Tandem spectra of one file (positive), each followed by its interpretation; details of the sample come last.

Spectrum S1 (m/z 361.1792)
m=84.0446 h=18.2 C4H6NO+
m=127.0576 h=6.6 C7H11S+
m=130.0500 h=6.4 C5H8NO3+
m=135.1169 h=11.7 C10H15+
m=169.1047 h=100.0 C10H17S+
m=186.1311 h=19.8 C10H20NS+
m=215.1103 h=98.7 C11H19O2S+
m=232.1367 h=22.9 C11H22NO2S+
m=298.1476 h=5.6 C15H24NO3S+
m=361.1794 h=14.6 precursor
Annotation?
Tentative composition C16H29N2O5S+. Observed at 354 s.

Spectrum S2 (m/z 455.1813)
m=86.0966 h=61.3 C5H12N+
m=119.0731 h=8.3
m=223.0757 h=10.9 C15H11O2+
m=225.0913 h=17.8 C15H13O2+
m=240.1021 h=49.2 C15H14NO2+
m=286.1072 h=12.2 C16H16NO4+
m=381.1812 h=55.2 C22H25N2O4+
m=399.1914 h=12.6 C22H27N2O5+
m=409.1762 h=45.3 C23H25N2O5+
m=427.1866 h=100.0 C23H27N2O6+
Best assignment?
C24H27N2O7+; most likely C24H26N2O7 as [M+H]+. No structure assigned. Observed at 366 s.

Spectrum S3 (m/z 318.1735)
m=95.0858 h=30.7 C7H11+
m=97.0650 h=55.9 C6H9O+
m=99.0442 h=55.0 C5H7O2+
m=101.0598 h=37.0 C5H9O2+
m=167.0889 h=36.2 C10H15S+
m=169.1045 h=62.8 C10H17S+
m=184.1153 h=24.0 C10H18NS+
m=202.1261 h=64.6 C10H20NOS+
m=248.1317 h=100.0 C11H22NO3S+
m=282.1525 h=23.9 C15H24NO2S+
What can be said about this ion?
C15H28NO4S+; most likely C15H27NO4S as [M+H]+. No structure assigned. Observed at 369 s.

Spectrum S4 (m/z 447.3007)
m=79.0544 h=2.1 C6H7+
m=81.0702 h=1.2 C6H9+
m=92.0493 h=0.9 C6H6N+
m=107.0855 h=1.9 C8H11+
m=132.0807 h=0.9 C9H10N+
m=180.1015 h=1.8 C10H14NO2+
m=268.2059 h=10.1 C19H26N+
m=281.2013 h=14.7 C19H25N2+
m=403.3114 h=1.1 C28H39N2+
m=447.3007 h=100.0 precursor
What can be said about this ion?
Tentative composition C29H39N2O2+. Observed at 375 s.

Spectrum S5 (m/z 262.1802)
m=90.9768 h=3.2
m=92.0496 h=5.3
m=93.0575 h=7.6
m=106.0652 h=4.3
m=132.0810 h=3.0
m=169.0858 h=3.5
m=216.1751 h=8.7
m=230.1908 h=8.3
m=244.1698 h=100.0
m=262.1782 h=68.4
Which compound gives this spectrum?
Not annotated. Observed at 378 s.

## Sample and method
Study organism: Coral
Instrument: Q Exactive
Study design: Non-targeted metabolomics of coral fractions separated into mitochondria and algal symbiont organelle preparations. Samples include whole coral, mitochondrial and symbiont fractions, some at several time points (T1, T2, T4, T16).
Title: Coral Organelles
